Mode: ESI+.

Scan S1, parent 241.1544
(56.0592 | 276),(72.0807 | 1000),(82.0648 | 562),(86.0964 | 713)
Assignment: Composition C12H21N2O3+; not identified further. Confidence 0.99. RT 1190 s. Collision energy 50.
Annotated peaks: m/z 72.0807 C4H10N+ (loss of C8H11NO3) | m/z 82.0648 C5H8N+ (loss of C7H13NO3) | m/z 86.0964 C5H12N+ (loss of C7H9NO3)

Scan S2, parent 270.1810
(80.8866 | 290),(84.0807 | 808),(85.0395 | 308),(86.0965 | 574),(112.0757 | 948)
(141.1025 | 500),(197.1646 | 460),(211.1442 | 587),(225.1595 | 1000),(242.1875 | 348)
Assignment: Composition C13H24N3O3+; not identified further. Confidence 0.94. RT 1190 s. Collision energy 50.
Annotated peaks: m/z 84.0807 C5H10N+ (loss of C8H14N2O3) | m/z 85.0395 C3H5N2O+ (loss of C10H19NO2) | m/z 86.0965 C5H12N+ (loss of C8H12N2O3) | m/z 112.0757 C6H10NO+ (loss of C7H14N2O2) | m/z 141.1025 C7H13N2O+ (loss of C6H11NO2) | m/z 197.1646 C11H21N2O+ (loss of C2H3NO2) | m/z 211.1442 C11H19N2O2+ (loss of C2H5NO) | m/z 225.1595 C12H21N2O2+ (loss of CH3NO)

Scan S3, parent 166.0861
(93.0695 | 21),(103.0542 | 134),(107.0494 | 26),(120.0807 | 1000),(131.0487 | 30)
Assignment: Putatively Phenylalanine (C9H11NO2, [M+H]+): C(c1ccccc1)C(N)C(=O)O. RT 1189 s. Collision energy 50.
Annotated peaks: m/z 93.0695 C7H9+ (loss of C2H3NO2) | m/z 103.0542 C8H7+ (loss of CH5NO2) | m/z 107.0494 C7H7O+ (loss of C2H5NO) | m/z 120.0807 C8H10N+ (loss of CH2O2) | m/z 131.0487 C9H7O+ (loss of H2O + NH3)

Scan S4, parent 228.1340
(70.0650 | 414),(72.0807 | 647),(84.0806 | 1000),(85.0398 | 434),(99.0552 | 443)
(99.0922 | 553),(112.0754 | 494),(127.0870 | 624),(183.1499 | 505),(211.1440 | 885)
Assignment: Composition C10H18N3O3+; not identified further. This ion alone may not settle the call. Confidence 0.97. RT 1189 s. Collision energy 50.
Annotated peaks: m/z 70.0650 C4H8N+ (loss of C6H10N2O3) | m/z 72.0807 C4H10N+ (loss of C6H8N2O3) | m/z 84.0806 C5H10N+ (loss of C5H8N2O3) | m/z 85.0398 C3H5N2O+ (loss of C7H13NO2) | m/z 99.0552 C4H7N2O+ (loss of C6H11NO2) | m/z 99.0922 C5H11N2+ (loss of C5H7NO3) | m/z 112.0754 C6H10NO+ (loss of C4H8N2O2) | m/z 127.0870 C6H11N2O+ (loss of C4H7NO2)

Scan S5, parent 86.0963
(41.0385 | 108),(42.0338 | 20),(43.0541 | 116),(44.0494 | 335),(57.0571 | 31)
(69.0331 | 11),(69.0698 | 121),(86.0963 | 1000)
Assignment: Composition C5H12N+; not identified further. Confidence 1.00. RT 1190 s. Collision energy 50.
Annotated peaks: m/z 41.0385 C3H5+ (loss of C2H7N) | m/z 42.0338 C2H4N+ (loss of C3H8) | m/z 43.0541 C3H7+ (loss of C2H5N) | m/z 44.0494 C2H6N+ (loss of C3H6) | m/z 69.0698 C5H9+ (loss of NH3) | m/z 86.0963 C5H12N+ precursor

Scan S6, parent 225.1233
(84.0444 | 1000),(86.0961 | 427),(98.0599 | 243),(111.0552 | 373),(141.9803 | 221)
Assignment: Composition C11H17N2O3+; not identified further. Confidence 0.99. RT 1189 s. Collision energy 50.
Annotated peaks: m/z 84.0444 C4H6NO+ (loss of C7H11NO2) | m/z 86.0961 C5H12N+ (loss of C6H5NO3) | m/z 98.0599 C5H8NO+ (loss of C6H9NO2) | m/z 111.0552 C5H7N2O+ (loss of C6H10O2)

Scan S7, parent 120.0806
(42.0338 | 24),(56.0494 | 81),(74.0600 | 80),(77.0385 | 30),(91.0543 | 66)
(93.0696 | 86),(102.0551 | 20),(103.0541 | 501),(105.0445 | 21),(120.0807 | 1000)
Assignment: Composition C8H10N+; not identified further. Possibly formed in the source. Confidence 1.00. RT 1188 s. Collision energy 50.
Annotated peaks: m/z 42.0338 C2H4N+ (loss of C6H6) | m/z 56.0494 C3H6N+ (loss of C5H4) | m/z 77.0385 C6H5+ (loss of C2H5N) | m/z 91.0543 C7H7+ (loss of CH3N) | m/z 93.0696 C7H9+ (loss of HCN) | m/z 103.0541 C8H7+ (loss of NH3) | m/z 120.0807 C8H10N+ precursor

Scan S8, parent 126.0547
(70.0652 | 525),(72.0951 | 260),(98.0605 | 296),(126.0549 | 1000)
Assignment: Composition C6H8NO2+; not identified further. Confidence 1.00. RT 1190 s. Collision energy 50.
Annotated peaks: m/z 70.0652 C4H8N+ (loss of C2O2) | m/z 98.0605 C5H8NO+ (loss of CO) | m/z 126.0549 C6H8NO2+ precursor

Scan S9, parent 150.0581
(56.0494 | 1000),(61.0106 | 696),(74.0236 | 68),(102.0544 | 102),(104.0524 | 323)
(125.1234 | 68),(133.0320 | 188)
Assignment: [M+H]+, C5H11NO2S, CSCCC(N)C(=O)O, Methionine [level 2]. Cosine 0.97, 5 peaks. RT 1188 s. Collision energy 50.
Annotated peaks: m/z 56.0494 C3H6N+ (loss of C2H6O2S) | m/z 61.0106 C2H5S+ (loss of C3H7NO2) | m/z 102.0544 C4H8NO2+ (loss of CH4S) | m/z 104.0524 C4H10NS+ (loss of CH2O2) | m/z 133.0320 C5H9O2S+ (loss of NH3)

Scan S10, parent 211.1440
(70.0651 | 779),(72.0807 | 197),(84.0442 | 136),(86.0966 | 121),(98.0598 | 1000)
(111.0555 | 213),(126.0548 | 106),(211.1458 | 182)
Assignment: Composition C11H19N2O2+; not identified further. Confidence 1.00. RT 1189 s. Collision energy 50.
Annotated peaks: m/z 70.0651 C4H8N+ (loss of C7H11NO2) | m/z 72.0807 C4H10N+ (loss of C7H9NO2) | m/z 84.0442 C4H6NO+ (loss of C7H13NO) | m/z 86.0966 C5H12N+ (loss of C6H7NO2) | m/z 98.0598 C5H8NO+ (loss of C6H11NO) | m/z 111.0555 C5H7N2O+ (loss of C6H12O) | m/z 126.0548 C6H8NO2+ (loss of C5H11N) | m/z 211.1458 C11H19N2O2+ precursor

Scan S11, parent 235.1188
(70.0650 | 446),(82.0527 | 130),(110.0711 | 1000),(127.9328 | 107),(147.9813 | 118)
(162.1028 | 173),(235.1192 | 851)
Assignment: Composition C11H15N4O2+; not identified further. Confidence 1.00. RT 1189 s. Collision energy 50.
Annotated peaks: m/z 70.0650 C4H8N+ (loss of C7H7N3O2) | m/z 110.0711 C5H8N3+ (loss of C6H7NO2) | m/z 162.1028 C9H12N3+ (loss of C2H3NO2) | m/z 235.1192 C11H15N4O2+ precursor

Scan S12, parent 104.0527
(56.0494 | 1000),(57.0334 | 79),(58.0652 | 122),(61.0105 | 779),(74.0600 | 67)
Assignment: Composition C4H10NS+; not identified further. Possibly formed in the source. Confidence 1.00. RT 1190 s. Collision energy 50.
Annotated peaks: m/z 56.0494 C3H6N+ (loss of CH4S) | m/z 58.0652 C3H8N+ (loss of CH2S) | m/z 61.0105 C2H5S+ (loss of C2H5N)

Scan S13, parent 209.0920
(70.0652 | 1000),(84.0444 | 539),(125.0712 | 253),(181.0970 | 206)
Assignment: Composition C10H13N2O3+; not identified further. Confidence 1.00. RT 1191 s. Collision energy 50.
Annotated peaks: m/z 70.0652 C4H8N+ (loss of C6H5NO3) | m/z 84.0444 C4H6NO+ (loss of C6H7NO2) | m/z 125.0712 C6H9N2O+ (loss of C4H4O2) | m/z 181.0970 C9H13N2O2+ (loss of CO)
Chance of each structure: 0.21 1,7-diazatricyclo[7.3.0.03,7]dodecane-2,6,8-trione, O=C1C2CCC(=O)N2C(=O)C2CCCN12 as [M+H]+ | 0.10 Cyclo(Pro-Glu), O=C(O)CCC1NC(=O)C2CCCN2C1=O as [M+H-H2O]+ | 0.06 PyroGlu-Pro, O=C1CCC(C(=O)N2CCCC2C(=O)O)N1 as [M+H-H2O]+ | 0.63 other

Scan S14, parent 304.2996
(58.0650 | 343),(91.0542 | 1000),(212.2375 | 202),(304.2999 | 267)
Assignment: Benzododecinium, CCCCCCCCCCCC[N+](C)(C)Cc1ccccc1 or a close isomer (C21H38N, [M]+). Class: Benzene and substituted derivatives. Confidence 0.97. RT 1188 s. Collision energy 50.
Annotated peaks: m/z 58.0650 C3H8N+ | m/z 91.0542 C7H7+ | m/z 212.2375 C14H30N+ (loss of C7H8) | m/z 304.2999 C21H38N+ precursor
Chance of each structure for C21H38N [M]+: 0.97 Benzododecinium, CCCCCCCCCCCC[N+](C)(C)Cc1ccccc1 | 0.03 other

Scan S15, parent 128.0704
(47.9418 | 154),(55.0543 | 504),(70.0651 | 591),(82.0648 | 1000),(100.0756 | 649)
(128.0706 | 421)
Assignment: C6H10NO2+; most likely C6H9NO2 as [M+H]+. No structure assigned. Confidence 0.88. RT 1188 s. Collision energy 50.
Annotated peaks: m/z 55.0543 C4H7+ (loss of C2H3NO2) | m/z 70.0651 C4H8N+ (loss of C2H2O2) | m/z 82.0648 C5H8N+ (loss of CH2O2) | m/z 100.0756 C5H10NO+ (loss of CO) | m/z 128.0706 C6H10NO2+ precursor

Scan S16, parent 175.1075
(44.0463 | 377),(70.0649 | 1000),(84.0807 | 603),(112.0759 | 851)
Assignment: C7H15N2O3+; most likely C7H14N2O3 as [M+H]+. No structure assigned. Confidence 0.94. RT 1187 s. Collision energy 50.
Annotated peaks: m/z 70.0649 C4H8N+ (loss of C3H7NO3) | m/z 84.0807 C5H10N+ (loss of C2H5NO3) | m/z 112.0759 C6H10NO+ (loss of CH5NO2)

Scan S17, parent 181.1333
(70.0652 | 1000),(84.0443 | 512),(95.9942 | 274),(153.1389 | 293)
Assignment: Composition C10H17N2O+; not identified further. Confidence 1.00. RT 1190 s. Collision energy 50.
Annotated peaks: m/z 70.0652 C4H8N+ (loss of C6H9NO) | m/z 84.0443 C4H6NO+ (loss of C6H11N) | m/z 153.1389 C9H17N2+ (loss of CO)

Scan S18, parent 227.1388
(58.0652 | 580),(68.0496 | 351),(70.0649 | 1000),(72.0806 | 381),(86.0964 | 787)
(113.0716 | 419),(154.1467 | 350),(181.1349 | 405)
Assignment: C11H19N2O3+; most likely C11H18N2O3 as [M+H]+. No structure assigned. Confidence 0.93. RT 1191 s. Collision energy 50.
Annotated peaks: m/z 58.0652 C3H8N+ (loss of C8H11NO3) | m/z 68.0496 C4H6N+ (loss of C7H13NO3) | m/z 70.0649 C4H8N+ (loss of C7H11NO3) | m/z 72.0806 C4H10N+ (loss of C7H9NO3) | m/z 86.0964 C5H12N+ (loss of C6H7NO3) | m/z 113.0716 C5H9N2O+ (loss of C6H10O2)
Chance of each structure for C11H18N2O3 [M+H]+: 0.12 cyclo(L-Leu-L-4-Hyp), CC(C)CC1NC(=O)C2CC(O)CN2C1=O | 0.10 CC(C)CC1NC(=O)C2C(O)CCN2C1=O | 0.07 CCC(C)C1NC(=O)C2C(O)CCN2C1=O | 0.04 CCC(C)C1NC(=O)C2CCC(O)N2C1=O | 0.04 Staphyloamide A, CCC(C)C1NC(=O)C2(O)CCCN2C1=O | 0.63 other

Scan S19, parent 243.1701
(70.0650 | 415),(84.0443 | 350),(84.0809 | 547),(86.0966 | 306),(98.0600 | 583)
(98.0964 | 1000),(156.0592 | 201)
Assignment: Composition C12H23N2O3+; not identified further. Confidence 0.96. RT 1191 s. Collision energy 50.
Annotated peaks: m/z 70.0650 C4H8N+ (loss of C8H15NO3) | m/z 84.0443 C4H6NO+ (loss of C8H17NO2) | m/z 84.0809 C5H10N+ (loss of C7H13NO3) | m/z 86.0966 C5H12N+ (loss of C7H11NO3) | m/z 98.0600 C5H8NO+ (loss of C7H15NO2) | m/z 98.0964 C6H12N+ (loss of C6H11NO3)

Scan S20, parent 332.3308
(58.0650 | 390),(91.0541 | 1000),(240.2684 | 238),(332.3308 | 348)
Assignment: Composition C23H42N+; not identified further. Confidence 1.00. RT 1188 s. Collision energy 50.
Annotated peaks: m/z 58.0650 C3H8N+ | m/z 91.0541 C7H7+ | m/z 240.2684 C16H34N+ (loss of C7H8) | m/z 332.3308 C23H42N+ precursor

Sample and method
Sample origin: Escherichia coli
Instrument: Thermo Orbitrap Exploris 240
Strain: clinical isolate
Time: 2 h
Treatment: untreated growth control
Material: culture supernatant
This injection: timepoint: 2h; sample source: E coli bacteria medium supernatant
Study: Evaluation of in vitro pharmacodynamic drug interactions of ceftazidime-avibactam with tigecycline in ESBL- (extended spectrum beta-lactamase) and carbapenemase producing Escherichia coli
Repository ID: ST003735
